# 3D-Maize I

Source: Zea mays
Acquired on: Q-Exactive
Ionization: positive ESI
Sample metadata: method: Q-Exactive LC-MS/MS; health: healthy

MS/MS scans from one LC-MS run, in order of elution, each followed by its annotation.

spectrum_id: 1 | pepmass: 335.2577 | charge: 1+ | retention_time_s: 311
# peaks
335.257	1.000 C21H35O3+ precursor
149.132	0.111 C11H17+
135.117	0.199 C10H15+
133.101	0.122 C10H13+
121.101	0.243 C9H13+
119.086	0.113 C9H11+
109.101	0.312 C8H13+
107.086	0.229 C8H11+
105.070	0.113 C8H9+
95.086	0.583 C7H11+
93.070	0.351 C7H9+
91.055	0.123 C7H7+
81.070	0.579 C6H9+
79.055	0.220 C6H7+
END
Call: The ion is C21H35O3+. Confidence 1.00.

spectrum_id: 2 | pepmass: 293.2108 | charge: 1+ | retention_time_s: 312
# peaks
275.200	1.000 C18H27O2+ loss of H2O
147.117	0.356 C11H15+
145.101	0.315 C11H13+
133.101	0.799 C10H13+
131.086	0.313 C10H11+
119.086	0.614 C9H11+
109.065	0.370 C7H9O+
107.086	0.329 C8H11+
105.070	0.919 C8H9+
95.086	0.474 C7H11+
93.070	0.446 C7H9+
91.055	0.431 C7H7+
81.070	0.948 C6H9+
79.055	0.348 C6H7+
END
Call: The ion is C18H29O3+. Confidence 1.00.

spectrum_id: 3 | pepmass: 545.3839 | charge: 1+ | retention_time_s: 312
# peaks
545.384	1.000 C33H53O6+ precursor
211.133	0.577 C12H19O3+
193.122	0.650 C12H17O2+
133.101	0.301 C10H13+
121.101	0.425 C9H13+
119.086	0.368 C9H11+
107.086	0.395 C8H11+
95.086	0.408 C7H11+
93.070	0.545 C7H9+
91.055	0.310 C7H7+
83.086	0.312 C6H11+
81.070	0.541 C6H9+
81.034	0.490 C5H5O+
79.055	0.399 C6H7+
END
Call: The ion is C33H53O6+. Confidence 0.94.

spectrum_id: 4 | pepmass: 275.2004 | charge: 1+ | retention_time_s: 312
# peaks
275.200	1.000 C18H27O2+ precursor
172.097	0.240
147.117	0.228 C11H15+
145.101	0.185 C11H13+
133.101	0.554 C10H13+
131.086	0.211 C10H11+
119.086	0.404 C9H11+
107.086	0.188 C8H11+
105.070	0.583 C8H9+
95.086	0.179 C7H11+
93.070	0.256 C7H9+
91.055	0.309 C7H7+
81.070	0.422 C6H9+
79.055	0.208 C6H7+
END
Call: The ion is C18H27O2+. Likely class: Fatty Acyls. Confidence 1.00.

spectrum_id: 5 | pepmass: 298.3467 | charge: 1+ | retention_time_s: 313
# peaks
298.347	1.000 C20H44N+ precursor
214.253	0.005
187.225	0.035
186.222	0.204 C12H28N+
184.206	0.005
102.128	0.018 C6H16N+
85.102	0.005
END
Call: The ion is C20H44N+. Confidence 0.97.

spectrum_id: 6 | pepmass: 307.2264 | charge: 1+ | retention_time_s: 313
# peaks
307.226	0.938 C19H31O3+ precursor
275.200	0.726 C18H27O2+ loss of CH4O
147.117	0.333 C11H15+
145.101	0.338 C11H13+
133.101	0.546 C10H13+
121.101	0.452 C9H13+
119.086	0.610 C9H11+
111.044	1.000 C6H7O2+
109.101	0.435 C8H13+
107.086	0.478 C8H11+
105.070	0.517 C8H9+
95.086	0.536 C7H11+
93.070	0.490 C7H9+
81.070	0.733 C6H9+
END
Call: The ion is C19H31O3+. Confidence 1.00.

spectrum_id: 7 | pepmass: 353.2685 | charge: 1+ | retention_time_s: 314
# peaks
263.237	0.376 C18H31O+ loss of C3H6O3
261.221	0.963 C18H29O+ loss of C3H8O3
243.211	0.345 C18H27+
163.148	0.312 C12H19+
149.132	0.363 C11H17+
135.117	0.450 C10H15+
133.101	0.319 C10H13+
123.117	0.434 C9H15+
121.101	0.543 C9H13+
109.101	0.673 C8H13+
107.086	0.400 C8H11+
95.086	0.933 C7H11+
93.070	0.429 C7H9+
81.070	1.000 C6H9+
END
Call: The ion is C21H37O4+. Confidence 1.00.

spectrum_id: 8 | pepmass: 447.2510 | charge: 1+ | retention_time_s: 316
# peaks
389.207	0.327
336.261	0.296
335.258	1.000 C21H35O3+
261.226	0.204
169.026	0.492 C4H10O5P+
131.086	0.161 C10H11+
121.102	0.219 C9H13+
113.000	0.634 CH6O4P+
109.101	0.263 C8H13+
107.086	0.293 C8H11+
95.086	0.483 C7H11+
93.070	0.272 C7H9+
81.071	0.383 C6H9+
79.056	0.161
END
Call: Likely formula C22H39O7P ([M+H]+, ion C22H40O7P+). Likely class: Glycerophospholipids. Confidence 0.97.
Ranked candidates for C22H39O7P [M+H]+: CCC=CCC=CCC=CCCCCCCCC(=O)OCC(O)COP(=O)(O)OC (in silico) 0.11; CCC=CCC=CCC=CCCCCCCCC(=O)OC(CO)COP(=O)(O)OC (in silico) 0.04; other 0.85

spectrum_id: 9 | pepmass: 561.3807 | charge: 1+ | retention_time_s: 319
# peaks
544.371	0.493
543.368	1.000 C33H51O6+ loss of H2O
335.258	0.383 C21H35O3+
261.221	0.509 C18H29O+
227.131	0.479
145.101	0.491 C11H13+
135.117	0.569 C10H15+
121.101	0.430 C9H13+
119.086	0.372 C9H11+
109.102	0.470 C8H13+
107.086	0.509 C8H11+
95.086	0.647 C7H11+
93.070	0.536 C7H9+
81.070	0.799 C6H9+
END
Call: The ion is C33H53O7+. Confidence 0.93.

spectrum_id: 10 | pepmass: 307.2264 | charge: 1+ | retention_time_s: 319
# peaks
307.231	0.396 C19H31O3+ precursor
275.200	0.725 C18H27O2+ loss of CH4O
147.117	0.292 C11H15+
133.101	0.325 C10H13+
121.101	0.297 C9H13+
119.086	0.299 C9H11+
109.101	0.209 C8H13+
109.065	0.875 C7H9O+
107.086	0.290 C8H11+
105.070	0.271 C8H9+
95.086	0.341 C7H11+
93.070	0.250 C7H9+
81.070	1.000 C6H9+
79.055	0.232 C6H7+
END
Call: The ion is C19H31O3+. Confidence 1.00.

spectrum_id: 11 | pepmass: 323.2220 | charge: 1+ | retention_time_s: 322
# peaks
305.211	0.142 C19H29O3+ loss of H2O
292.199	0.268
291.195	1.000 C18H27O3+ loss of CH4O
273.185	0.064 C18H25O2+ loss of CH6O2
223.133	0.124 C13H19O3+
125.096	0.132 C8H13O+
109.102	0.061 C8H13+
107.086	0.081 C8H11+
97.102	0.135 C7H13+
95.086	0.062 C7H11+
93.070	0.079 C7H9+
83.086	0.060 C6H11+
81.071	0.086 C6H9+
79.055	0.059 C6H7+
END
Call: The ion is C19H31O4+. Confidence 1.00.

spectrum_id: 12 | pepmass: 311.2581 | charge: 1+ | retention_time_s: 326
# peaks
311.258	0.371 C19H35O3+ precursor
293.247	0.321 C19H33O2+ loss of H2O
149.023	0.454
135.119	0.129
123.117	0.135 C9H15+
121.101	0.165 C9H13+
111.117	0.125 C8H15+
109.102	0.219 C8H13+
107.086	0.125 C8H11+
97.102	0.224 C7H13+
95.086	0.320 C7H11+
91.055	1.000 C7H7+
83.086	0.270 C6H11+
81.070	0.233 C6H9+
END
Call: The ion is C19H35O3+. Confidence 0.98.

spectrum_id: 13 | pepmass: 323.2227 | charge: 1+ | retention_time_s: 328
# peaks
305.253	0.528
293.211	0.745 C18H29O3+ loss of CH2O
291.195	0.485 C18H27O3+ loss of CH4O
287.237	0.638
151.112	0.690 C10H15O+
135.117	0.508 C10H15+
133.101	1.000 C10H13+
121.101	0.499 C9H13+
109.102	0.791 C8H13+
107.086	0.586 C8H11+
97.103	0.433
95.086	0.704 C7H11+
93.070	0.476 C7H9+
81.070	0.875 C6H9+
END
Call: The ion is C19H31O4+. Confidence 1.00.

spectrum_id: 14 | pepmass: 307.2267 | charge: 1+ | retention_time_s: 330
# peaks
275.200	1.000 C18H27O2+ loss of CH4O
159.117	0.390 C12H15+
147.117	0.308 C11H15+
145.101	0.298 C11H13+
135.117	0.331 C10H15+
133.101	0.703 C10H13+
119.086	0.501 C9H11+
107.086	0.316 C8H11+
105.070	0.723 C8H9+
97.065	0.645 C6H9O+
95.086	0.497 C7H11+
93.070	0.482 C7H9+
91.055	0.342 C7H7+
81.070	0.812 C6H9+
END
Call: The ion is C19H31O3+. Confidence 1.00.

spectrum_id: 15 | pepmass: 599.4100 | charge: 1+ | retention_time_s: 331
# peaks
221.157	0.820
157.101	0.569 C12H13+
145.101	0.714 C11H13+
133.101	0.565 C10H13+
133.086	0.667
121.101	0.905 C9H13+
119.086	0.853 C9H11+
109.101	0.480 C8H13+
107.086	0.702 C8H11+
105.070	0.541 C8H9+
95.087	0.595
93.070	0.585 C7H9+
89.060	1.000
81.071	0.571 C6H9+
END
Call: The ion is C40H55O4+. Confidence 0.91.

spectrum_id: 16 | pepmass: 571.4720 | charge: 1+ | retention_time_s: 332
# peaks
571.472	1.000 C37H63O4+ precursor
135.117	0.315 C10H15+
121.101	0.474 C9H13+
119.086	0.250 C9H11+
109.102	0.350 C8H13+
107.086	0.431 C8H11+
105.070	0.204 C8H9+
97.102	0.521 C7H13+
95.086	0.679 C7H11+
93.070	0.705 C7H9+
91.055	0.215 C7H7+
83.086	0.654 C6H11+
81.070	0.642 C6H9+
79.055	0.448 C6H7+
END
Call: The ion is C37H63O4+. Confidence 0.93.

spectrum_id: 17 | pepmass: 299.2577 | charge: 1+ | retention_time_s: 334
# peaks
299.260	0.221 C18H35O3+ precursor
263.237	0.326 C18H31O+ loss of 2 H2O
245.226	0.366 C18H29+ loss of 3 H2O
137.133	0.232 C10H17+
133.101	0.273 C10H13+
123.117	0.389 C9H15+
121.102	0.249 C9H13+
111.117	0.341 C8H15+
109.102	0.682 C8H13+
107.086	0.239 C8H11+
97.102	0.720 C7H13+
95.086	1.000 C7H11+
83.086	0.653 C6H11+
81.070	0.831 C6H9+
END
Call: The ion is C18H35O3+. Confidence 1.00.

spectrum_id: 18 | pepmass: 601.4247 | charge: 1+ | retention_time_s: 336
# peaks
171.117	0.475 C13H15+
159.117	0.598 C12H15+
157.101	0.683 C12H13+
147.117	0.429 C11H15+
145.101	0.917 C11H13+
133.101	0.820 C10H13+
131.086	0.440 C10H11+
121.101	0.813 C9H13+
119.086	1.000 C9H11+
109.102	0.407 C8H13+
107.086	0.683 C8H11+
105.070	0.640 C8H9+
93.070	0.616 C7H9+
81.070	0.443 C6H9+
END
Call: The ion is C40H57O4+. Likely class: Prenol lipids. Confidence 1.00.

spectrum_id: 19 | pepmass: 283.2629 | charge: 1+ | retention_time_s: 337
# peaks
283.263	1.000 C18H35O2+ precursor
247.242	0.128 C18H31+ loss of 2 H2O
149.133	0.107 C11H17+
137.133	0.091 C10H17+
135.117	0.130 C10H15+
123.117	0.177 C9H15+
121.101	0.128 C9H13+
109.102	0.334 C8H13+
107.086	0.113 C8H11+
97.102	0.208 C7H13+
95.086	0.442 C7H11+
85.065	0.140 C5H9O+
83.086	0.259 C6H11+
81.070	0.307 C6H9+
END
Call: Level 3: C18H34O2 | [M+H]+ | FA 18:1 or isomer.

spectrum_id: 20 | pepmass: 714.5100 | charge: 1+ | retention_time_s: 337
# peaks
575.500	0.224
574.491	0.531
573.488	1.000 C37H65O4+
184.073	0.101 C5H15NO4P+
135.117	0.101 C10H15+
121.101	0.154 C9H13+
109.101	0.158 C8H13+
107.086	0.100 C8H11+
95.086	0.311 C7H11+
93.070	0.172 C7H9+
85.102	0.108 C6H13+
83.086	0.102 C6H11+
81.070	0.240 C6H9+
79.055	0.124 C6H7+
END
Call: The ion is C39H73NO8P+. Likely class: Glycerophospholipids. Confidence 0.99.
